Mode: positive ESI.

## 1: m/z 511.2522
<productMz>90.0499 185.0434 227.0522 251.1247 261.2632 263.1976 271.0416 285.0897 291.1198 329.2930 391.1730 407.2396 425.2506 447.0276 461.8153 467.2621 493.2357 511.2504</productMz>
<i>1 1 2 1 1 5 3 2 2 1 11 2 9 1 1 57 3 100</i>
C24H40NaO10+; most likely C24H40O10 as [M+Na]+. No structure assigned. (p = 0.99). Retention time: 6.1 min.
Structure candidates for C24H40O10 [M+Na]+, most likely first: 0.42 CC(CCCC1(C)C2CCC1(C)C(O)C2)COC1OC(COC(=O)CC(=O)O)C(O)C(O)C1O | 0.58 other
Peak formulas, by exact mass: m/z 511.2504 C24H40NaO10+ (precursor) | m/z 467.2621 C23H40NaO8+ (CO2 lost) | m/z 425.2506 C21H38NaO7+ (C3H2O3 lost) | m/z 391.1730 C19H28NaO7+ | m/z 263.1976 C15H28NaO2+

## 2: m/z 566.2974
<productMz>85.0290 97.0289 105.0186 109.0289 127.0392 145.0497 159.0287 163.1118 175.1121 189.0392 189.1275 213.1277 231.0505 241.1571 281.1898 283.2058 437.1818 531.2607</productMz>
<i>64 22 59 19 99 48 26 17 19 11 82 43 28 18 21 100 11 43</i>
C29H44NO10+; most likely C29H40O10 as [M+NH4]+. No structure assigned. (p = 0.92). Retention time: 6.7 min.
Peak formulas, by exact mass: m/z 531.2607 C29H39O9+ (H2O + NH3 lost) | m/z 437.1818 C22H29O9+ | m/z 283.2058 C20H27O+ | m/z 281.1898 C20H25O+ | m/z 231.0505 C9H11O7+ | m/z 213.1277 C15H17O+ | m/z 189.1275 C13H17O+ | m/z 189.0392 C7H9O6+ | m/z 175.1121 C12H15O+ | m/z 163.1118 C11H15O+ | m/z 159.0287 C6H7O5+ | m/z 145.0497 C6H9O4+ | m/z 127.0392 C6H7O3+ | m/z 109.0289 C6H5O2+ | m/z 105.0186 C3H5O4+ | m/z 97.0289 C5H5O2+ | m/z 85.0290 C4H5O2+

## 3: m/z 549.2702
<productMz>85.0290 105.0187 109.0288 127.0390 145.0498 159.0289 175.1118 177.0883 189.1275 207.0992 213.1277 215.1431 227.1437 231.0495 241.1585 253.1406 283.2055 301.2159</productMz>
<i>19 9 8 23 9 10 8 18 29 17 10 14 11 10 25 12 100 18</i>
Composition C29H41O10+; not identified further. (p = 0.99). Retention time: 6.0 min.
Peak formulas, by exact mass: m/z 301.2159 C20H29O2+ | m/z 283.2055 C20H27O+ | m/z 241.1585 C17H21O+ | m/z 231.0495 C9H11O7+ | m/z 227.1437 C16H19O+ | m/z 215.1431 C15H19O+ | m/z 213.1277 C15H17O+ | m/z 189.1275 C13H17O+ | m/z 175.1118 C12H15O+ | m/z 159.0289 C6H7O5+ | m/z 145.0498 C6H9O4+ | m/z 127.0390 C6H7O3+ | m/z 109.0288 C6H5O2+ | m/z 105.0187 C3H5O4+ | m/z 85.0290 C4H5O2+

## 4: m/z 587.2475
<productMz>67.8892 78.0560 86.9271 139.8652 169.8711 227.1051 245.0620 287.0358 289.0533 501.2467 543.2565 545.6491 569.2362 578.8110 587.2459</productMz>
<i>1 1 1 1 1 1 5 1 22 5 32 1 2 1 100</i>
C29H40NaO11+; most likely C29H40O11 as [M+Na]+. No structure assigned. (p = 0.95). Retention time: 6.0 min.
Peak formulas, by exact mass: m/z 587.2459 C29H40NaO11+ (precursor) | m/z 569.2362 C29H38NaO10+ (H2O lost) | m/z 543.2565 C28H40NaO9+ (CO2 lost) | m/z 501.2467 C26H38NaO8+ (C3H2O3 lost) | m/z 289.0533 C9H14NaO9+

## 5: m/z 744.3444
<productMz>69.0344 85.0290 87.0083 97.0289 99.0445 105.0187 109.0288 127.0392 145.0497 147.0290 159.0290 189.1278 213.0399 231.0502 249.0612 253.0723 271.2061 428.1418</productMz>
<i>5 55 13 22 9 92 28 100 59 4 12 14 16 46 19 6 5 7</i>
C35H54NO16+; most likely C35H50O16 as [M+NH4]+. No structure assigned. Likely class: Prenol lipids. (p = 0.98). Retention time: 6.1 min.
Peak formulas, by exact mass: m/z 271.2061 C19H27O+ | m/z 249.0612 C9H13O8+ | m/z 231.0502 C9H11O7+ | m/z 213.0399 C9H9O6+ | m/z 189.1278 C13H17O+ | m/z 159.0290 C6H7O5+ | m/z 147.0290 C5H7O5+ | m/z 145.0497 C6H9O4+ | m/z 127.0392 C6H7O3+ | m/z 109.0288 C6H5O2+ | m/z 105.0187 C3H5O4+ | m/z 99.0445 C5H7O2+ | m/z 97.0289 C5H5O2+ | m/z 87.0083 C3H3O3+ | m/z 85.0290 C4H5O2+ | m/z 69.0344 C4H5O+

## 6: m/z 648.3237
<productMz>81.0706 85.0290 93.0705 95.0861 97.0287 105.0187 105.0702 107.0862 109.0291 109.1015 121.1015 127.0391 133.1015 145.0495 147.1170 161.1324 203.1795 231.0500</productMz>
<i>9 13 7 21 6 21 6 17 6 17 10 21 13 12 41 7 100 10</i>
C30H50NO14+; most likely C30H46O14 as [M+NH4]+. No structure assigned. (p = 0.99). Retention time: 6.2 min.
Peak formulas, by exact mass: m/z 231.0500 C9H11O7+ | m/z 203.1795 C15H23+ | m/z 161.1324 C12H17+ | m/z 147.1170 C11H15+ | m/z 145.0495 C6H9O4+ | m/z 133.1015 C10H13+ | m/z 127.0391 C6H7O3+ | m/z 121.1015 C9H13+ | m/z 109.1015 C8H13+ | m/z 109.0291 C6H5O2+ | m/z 107.0862 C8H11+ | m/z 105.0702 C8H9+ | m/z 105.0187 C3H5O4+ | m/z 97.0287 C5H5O2+ | m/z 95.0861 C7H11+ | m/z 93.0705 C7H9+ | m/z 85.0290 C4H5O2+ | m/z 81.0706 C6H9+

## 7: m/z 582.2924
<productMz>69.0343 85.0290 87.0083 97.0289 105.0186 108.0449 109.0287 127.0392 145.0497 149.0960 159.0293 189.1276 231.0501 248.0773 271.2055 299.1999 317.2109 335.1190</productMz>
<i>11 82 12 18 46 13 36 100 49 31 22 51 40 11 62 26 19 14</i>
C29H44NO11+; most likely C29H40O11 as [M+NH4]+. No structure assigned. (p = 0.94). Retention time: 6.7 min.
Peak formulas, by exact mass: m/z 317.2109 C20H29O3+ | m/z 271.2055 C19H27O+ | m/z 248.0773 C9H14NO7+ | m/z 231.0501 C9H11O7+ | m/z 189.1276 C13H17O+ | m/z 159.0293 C6H7O5+ | m/z 149.0960 C10H13O+ | m/z 145.0497 C6H9O4+ | m/z 127.0392 C6H7O3+ | m/z 109.0287 C6H5O2+ | m/z 105.0186 C3H5O4+ | m/z 97.0289 C5H5O2+ | m/z 87.0083 C3H3O3+ | m/z 85.0290 C4H5O2+ | m/z 69.0343 C4H5O+

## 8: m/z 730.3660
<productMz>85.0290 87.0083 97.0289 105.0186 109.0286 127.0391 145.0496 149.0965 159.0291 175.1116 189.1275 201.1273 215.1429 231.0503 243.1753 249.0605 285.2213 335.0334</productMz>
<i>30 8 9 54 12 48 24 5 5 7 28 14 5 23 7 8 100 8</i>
C35H56NO15+; most likely C35H52O15 as [M+NH4]+. No structure assigned. Likely class: Prenol lipids. (p = 0.98). Retention time: 6.3 min.
Peak formulas, by exact mass: m/z 285.2213 C20H29O+ | m/z 249.0605 C9H13O8+ | m/z 243.1753 C17H23O+ | m/z 231.0503 C9H11O7+ | m/z 215.1429 C15H19O+ | m/z 201.1273 C14H17O+ | m/z 189.1275 C13H17O+ | m/z 175.1116 C12H15O+ | m/z 159.0291 C6H7O5+ | m/z 149.0965 C10H13O+ | m/z 145.0496 C6H9O4+ | m/z 127.0391 C6H7O3+ | m/z 109.0286 C6H5O2+ | m/z 105.0186 C3H5O4+ | m/z 97.0289 C5H5O2+ | m/z 87.0083 C3H3O3+ | m/z 85.0290 C4H5O2+

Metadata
Source: Pycnanthemum virginianum
Mass spectrometer: Orbitrap Fusion
Study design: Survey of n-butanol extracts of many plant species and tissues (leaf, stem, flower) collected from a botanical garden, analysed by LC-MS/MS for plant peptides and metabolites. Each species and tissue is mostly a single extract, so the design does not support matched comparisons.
Material: flower
Setting: botanical garden, adult live plants
Data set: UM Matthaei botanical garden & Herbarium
